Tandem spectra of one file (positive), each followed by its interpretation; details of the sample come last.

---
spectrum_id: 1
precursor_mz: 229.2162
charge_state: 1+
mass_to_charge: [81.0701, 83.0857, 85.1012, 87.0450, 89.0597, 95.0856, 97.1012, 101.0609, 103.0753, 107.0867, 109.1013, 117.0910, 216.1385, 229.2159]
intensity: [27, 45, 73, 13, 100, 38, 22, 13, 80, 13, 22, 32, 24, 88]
ann: ["C6H9+", "C6H11+", "C6H13+", "C4H7O2+", null, "C7H11+", "C7H13+", null, "C5H11O2+", null, "C8H13+", "C6H13O2+", null, "C14H29O2+ precursor"]
-> Likely formula C14H28O2 ([M+H]+, ion C14H29O2+). Likely class: Fatty Acyls. Estimated probability 0.98. tR 3 s.
Possible structures for C14H28O2 [M+H]+ (probability): Ethyl dodecanoate, CCCCCCCCCCCC(=O)OCC 0.08; Myristic acid, CCCCCCCCCCCCCC(=O)O 0.07; something else 0.85

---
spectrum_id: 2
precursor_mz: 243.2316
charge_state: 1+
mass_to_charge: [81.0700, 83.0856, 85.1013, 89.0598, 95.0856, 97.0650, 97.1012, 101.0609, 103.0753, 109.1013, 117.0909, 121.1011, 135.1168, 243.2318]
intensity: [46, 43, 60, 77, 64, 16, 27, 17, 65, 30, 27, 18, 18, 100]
ann: ["C6H9+", "C6H11+", "C6H13+", null, "C7H11+", "C6H9O+", "C7H13+", null, "C5H11O2+", "C8H13+", "C6H13O2+", null, null, "C15H31O2+ precursor"]
-> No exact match. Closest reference: Methyl hexadecanoate, CCCCCCCCCCCCCCCC(=O)OC ([M+H]+ 271.2632), shifted by -28.0313 (-C2H4). So [M+H]+ of C15H30O2. Most simply C2H4 fewer (chain two carbons shorter), position undetermined. The formula is firmer than the structure. tR 10 s.

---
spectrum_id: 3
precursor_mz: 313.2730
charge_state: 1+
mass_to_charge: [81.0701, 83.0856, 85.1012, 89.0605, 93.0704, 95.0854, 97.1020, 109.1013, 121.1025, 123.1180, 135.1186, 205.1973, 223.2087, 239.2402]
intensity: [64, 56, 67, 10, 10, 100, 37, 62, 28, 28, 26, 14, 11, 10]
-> Unknown. tR 19 s.

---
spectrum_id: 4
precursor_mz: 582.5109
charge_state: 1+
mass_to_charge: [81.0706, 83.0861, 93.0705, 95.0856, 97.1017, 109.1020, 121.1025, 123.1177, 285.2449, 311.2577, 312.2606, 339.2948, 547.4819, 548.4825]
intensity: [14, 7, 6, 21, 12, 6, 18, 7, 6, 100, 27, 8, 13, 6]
ann: ["C6H9+", "C6H11+", "C7H9+", "C7H11+", "C7H13+", "C8H13+", null, null, null, "C19H35O3+", null, null, null, null]
-> Likely formula C35H64O5 ([M+NH4]+, ion C35H68NO5+). Likely class: Glycerolipids. Estimated probability 0.97. tR 39 s.

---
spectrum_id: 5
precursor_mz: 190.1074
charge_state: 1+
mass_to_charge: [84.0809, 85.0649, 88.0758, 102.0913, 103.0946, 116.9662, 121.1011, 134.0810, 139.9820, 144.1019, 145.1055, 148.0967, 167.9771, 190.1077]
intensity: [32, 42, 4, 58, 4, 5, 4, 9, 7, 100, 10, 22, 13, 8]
ann: ["C5H10N+", "C5H9O+", null, "C5H12NO+", null, null, null, "C5H12NO3+", null, "C7H14NO2+", null, "C6H14NO3+", null, "C8H16NO4+ precursor"]
-> Ion formula C8H16NO4+; adduct and structure open. Estimated probability 1.00. tR 43 s.

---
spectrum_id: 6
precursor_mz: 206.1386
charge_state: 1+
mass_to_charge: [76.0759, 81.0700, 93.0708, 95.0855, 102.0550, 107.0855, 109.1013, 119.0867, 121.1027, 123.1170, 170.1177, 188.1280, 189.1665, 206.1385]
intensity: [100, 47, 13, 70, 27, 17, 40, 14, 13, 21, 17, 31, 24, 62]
ann: ["C3H10NO+", "C6H9+", "C7H9+", "C7H11+", "C4H8NO2+", "C8H11+", "C8H13+", null, null, null, "C9H16NO2+", "C9H18NO3+", null, "C9H20NO4+ precursor"]
-> Ion formula C9H20NO4+; adduct and structure open. Estimated probability 1.00. tR 61 s.

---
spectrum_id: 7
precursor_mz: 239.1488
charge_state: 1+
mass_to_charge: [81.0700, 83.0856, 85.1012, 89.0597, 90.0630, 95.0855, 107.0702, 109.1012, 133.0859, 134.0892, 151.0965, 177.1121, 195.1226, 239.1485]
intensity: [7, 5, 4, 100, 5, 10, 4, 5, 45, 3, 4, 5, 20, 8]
ann: ["C6H9+", "C6H11+", "C6H13+", "C4H9O2+", null, "C7H11+", "C4H11O3+", "C8H13+", "C6H13O3+", null, "C6H15O4+", "C8H17O4+", "C8H19O5+", "C10H23O6+ precursor"]
-> Ion formula C10H23O6+; adduct and structure open. Likely class: Organooxygen compounds. Estimated probability 1.00. tR 70 s.

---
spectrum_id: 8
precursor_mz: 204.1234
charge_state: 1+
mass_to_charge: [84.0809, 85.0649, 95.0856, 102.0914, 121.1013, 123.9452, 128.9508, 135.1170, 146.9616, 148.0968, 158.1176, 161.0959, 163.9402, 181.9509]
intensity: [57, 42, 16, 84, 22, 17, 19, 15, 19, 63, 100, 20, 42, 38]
ann: ["C5H10N+", "C5H9O+", "C7H11+", "C5H12NO+", null, null, null, null, null, "C6H14NO3+", "C8H16NO2+", null, null, null]
-> Ion formula C9H18NO4+; adduct and structure open. Likely class: Carboxylic acids and derivatives. Estimated probability 1.00. tR 95 s.

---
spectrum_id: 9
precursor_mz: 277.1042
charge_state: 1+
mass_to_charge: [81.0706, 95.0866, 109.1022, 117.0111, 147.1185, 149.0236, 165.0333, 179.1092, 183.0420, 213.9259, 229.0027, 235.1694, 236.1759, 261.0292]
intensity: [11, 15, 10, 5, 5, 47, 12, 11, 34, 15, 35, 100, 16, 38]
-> Not annotated. tR 116 s.

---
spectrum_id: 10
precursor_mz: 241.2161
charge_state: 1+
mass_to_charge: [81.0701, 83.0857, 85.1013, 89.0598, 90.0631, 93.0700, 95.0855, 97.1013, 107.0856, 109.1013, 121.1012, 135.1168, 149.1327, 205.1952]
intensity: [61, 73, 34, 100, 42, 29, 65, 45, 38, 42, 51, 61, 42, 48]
ann: ["C6H9+", "C6H11+", "C6H13+", null, null, "C7H9+", "C7H11+", "C7H13+", "C8H11+", "C8H13+", null, null, null, "C15H25+"]
-> Ion formula C15H29O2+; adduct and structure open. Estimated probability 1.00. tR 123 s.

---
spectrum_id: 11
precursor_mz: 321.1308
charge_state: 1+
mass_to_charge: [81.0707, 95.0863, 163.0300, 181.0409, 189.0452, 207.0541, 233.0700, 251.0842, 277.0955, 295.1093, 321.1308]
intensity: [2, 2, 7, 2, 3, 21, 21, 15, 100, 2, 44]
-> Unassigned. tR 128 s.

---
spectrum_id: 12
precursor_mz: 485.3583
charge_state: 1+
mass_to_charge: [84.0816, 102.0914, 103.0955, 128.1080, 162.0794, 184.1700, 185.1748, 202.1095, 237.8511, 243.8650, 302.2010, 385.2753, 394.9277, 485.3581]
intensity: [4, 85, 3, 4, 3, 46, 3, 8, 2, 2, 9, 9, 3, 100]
ann: ["C5H10N+", "C5H12NO+", null, "C7H14NO+", null, "C11H22NO+", null, null, null, null, null, "C25H37O3+", null, "C26H49N2O6+ precursor"]
-> Likely formula C26H48N2O6 ([M+H]+, ion C26H49N2O6+). Likely class: Piperidines. Estimated probability 0.97. tR 142 s.
Possible structures for C26H48N2O6 [M+H]+ (probability): CC1(C)CC(OC(=O)CCC(=O)OC2CC(C)(C)N(CCO)C(C)(C)C2)CC(C)(C)N1CCO 0.49; CCON1C(C)(C)CC(OC(=O)CCC(=O)OC2CC(C)(C)N(OCC)C(C)(C)C2)CC1(C)C 0.05; something else 0.46

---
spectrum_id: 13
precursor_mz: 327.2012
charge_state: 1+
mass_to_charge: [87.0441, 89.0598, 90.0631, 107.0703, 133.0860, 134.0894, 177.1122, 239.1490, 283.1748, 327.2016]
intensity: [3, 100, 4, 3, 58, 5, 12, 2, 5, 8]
ann: [null, "C4H9O2+", null, null, "C6H13O3+", null, "C8H17O4+", null, "C12H27O7+", "C14H31O8+ precursor"]
-> Ion formula C14H31O8+; adduct and structure open. Estimated probability 1.00. tR 152 s.

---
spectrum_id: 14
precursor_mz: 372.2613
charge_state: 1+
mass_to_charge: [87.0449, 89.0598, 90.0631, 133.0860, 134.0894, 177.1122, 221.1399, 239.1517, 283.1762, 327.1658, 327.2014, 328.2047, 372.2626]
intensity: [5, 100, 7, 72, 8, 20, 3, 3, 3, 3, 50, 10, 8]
ann: ["C4H7O2+", "C4H9O2+", null, "C6H13O3+", null, "C8H17O4+", null, null, null, null, "C14H31O8+", null, "C16H38NO8+ precursor"]
-> Likely formula C16H34O8 ([M+NH4]+, ion C16H38NO8+). Estimated probability 0.94. tR 158 s.
Possible structures for C16H34O8 [M+NH4]+ (probability): CCOCCOCCOCCOCCOCCOCCOCCO 0.20; something else 0.80

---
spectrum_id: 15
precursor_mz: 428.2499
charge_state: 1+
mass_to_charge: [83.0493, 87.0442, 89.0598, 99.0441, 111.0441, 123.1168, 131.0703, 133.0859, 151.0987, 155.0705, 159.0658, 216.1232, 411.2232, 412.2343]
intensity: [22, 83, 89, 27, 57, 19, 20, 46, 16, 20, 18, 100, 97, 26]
ann: ["C5H7O+", "C4H7O2+", "C4H9O2+", "C5H7O2+", "C6H7O2+", null, "C6H11O3+", "C6H13O3+", "C9H13NO+•", "C8H11O3+", "C7H11O4+", "C10H18NO4+", "C18H35O10+", null]
-> Ion formula C18H38NO10+; adduct and structure open. Estimated probability 0.99. tR 165 s.

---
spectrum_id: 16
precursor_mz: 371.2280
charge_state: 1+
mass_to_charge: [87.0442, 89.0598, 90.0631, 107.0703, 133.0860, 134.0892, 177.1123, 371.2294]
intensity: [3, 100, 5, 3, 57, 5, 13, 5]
ann: [null, "C4H9O2+ (*CCOCCO)", null, null, "C6H13O3+ (*CCOCCOCCO)", null, "C8H17O4+ (*CCOCCOCCOCCO)", "C16H35O9+ precursor"]
-> C16H34O9, seen as [M+H]+; assigned to Octaethylene glycol, OCCOCCOCCOCCOCCOCCOCCOCCO. Likely class: Organooxygen compounds. Estimated probability 0.92. tR 166 s.
Possible structures for C16H34O9 [M+H]+ (probability): Octaethylene glycol, OCCOCCOCCOCCOCCOCCOCCOCCO 0.92; something else 0.08

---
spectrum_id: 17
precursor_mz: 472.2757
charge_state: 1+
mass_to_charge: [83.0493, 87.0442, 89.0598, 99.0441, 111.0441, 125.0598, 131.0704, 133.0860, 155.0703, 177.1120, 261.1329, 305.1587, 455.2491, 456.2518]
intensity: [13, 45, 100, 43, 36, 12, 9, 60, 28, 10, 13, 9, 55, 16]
ann: ["C5H7O+", "C4H7O2+", "C4H9O2+", "C5H7O2+", "C6H7O2+", "C7H9O2+", "C6H11O3+", "C6H13O3+", "C8H11O3+", "C8H17O4+", null, null, "C20H39O11+", null]
-> Likely formula C20H38O11 ([M+NH4]+, ion C20H42NO11+). Estimated probability 0.95. tR 166 s.
Possible structures for C20H38O11 [M+NH4]+ (probability): OCCOCCOCCOCCOC1COC2C(OCCOCCOCCO)COC12 (in silico) 0.12; OCCOCCOCCOCCOC=COC=COCCOCCOCCOCCO (in silico) 0.03; something else 0.85

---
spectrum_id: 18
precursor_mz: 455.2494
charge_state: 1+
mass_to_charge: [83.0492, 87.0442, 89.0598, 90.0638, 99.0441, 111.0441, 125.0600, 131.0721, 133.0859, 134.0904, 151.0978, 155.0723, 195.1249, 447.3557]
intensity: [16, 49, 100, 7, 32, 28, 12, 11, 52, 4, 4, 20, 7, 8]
ann: ["C5H7O+", "C4H7O2+", "C4H9O2+", null, "C5H7O2+", "C6H7O2+", "C7H9O2+", null, "C6H13O3+", null, null, null, null, null]
-> Ion formula C20H39O11+; adduct and structure open. Estimated probability 0.94. tR 169 s.

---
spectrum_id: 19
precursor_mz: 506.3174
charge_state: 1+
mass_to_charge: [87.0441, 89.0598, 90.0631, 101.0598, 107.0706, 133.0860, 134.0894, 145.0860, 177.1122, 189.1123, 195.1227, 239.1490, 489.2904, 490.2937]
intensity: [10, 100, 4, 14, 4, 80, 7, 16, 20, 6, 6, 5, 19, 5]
ann: ["C4H7O2+", "C4H9O2+", null, "C5H9O2+", null, "C6H13O3+", null, "C7H13O3+", "C8H17O4+", "C9H17O4+", "C8H19O5+", "C10H23O6+", "C21H45O12+", null]
-> Likely formula C21H44O12 ([M+NH4]+, ion C21H48NO12+). Estimated probability 0.99. tR 171 s.
Possible structures for C21H44O12 [M+NH4]+ (probability): OCCOCCOCCOCCOCCOCC(O)COCCOCCOCCOCCO (in silico) 0.06; OCCOCCOCCOCCOCCOCCOCC(O)COCCOCCOCCO (in silico) 0.06; something else 0.88

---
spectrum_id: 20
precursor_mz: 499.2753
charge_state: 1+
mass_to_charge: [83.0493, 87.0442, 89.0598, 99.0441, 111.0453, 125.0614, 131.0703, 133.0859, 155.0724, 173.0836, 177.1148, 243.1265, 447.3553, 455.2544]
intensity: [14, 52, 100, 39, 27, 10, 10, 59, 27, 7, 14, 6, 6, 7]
ann: ["C5H7O+", "C4H7O2+", "C4H9O2+", "C5H7O2+", null, null, "C6H11O3+", "C6H13O3+", null, null, null, null, null, null]
-> Likely formula C22H42O12 ([M+H]+, ion C22H43O12+). Estimated probability 0.92. tR 173 s.
Possible structures for C22H42O12 [M+H]+ (probability): OCCOCCOCCOCCOC1COC2C(OCCOCCOCCOCCO)COC12 0.43; O=C(CCCCC(=O)OCCOCCOCCOCCO)OCCOCCOCCOCCO 0.11; something else 0.46

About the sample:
Listed for the study as a whole: Homo sapiens, Propionibacterium acnes
Acquired on: Q Exactive
Preparation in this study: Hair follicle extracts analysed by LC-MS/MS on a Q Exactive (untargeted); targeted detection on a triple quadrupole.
Title: hair follicles propimycin detection
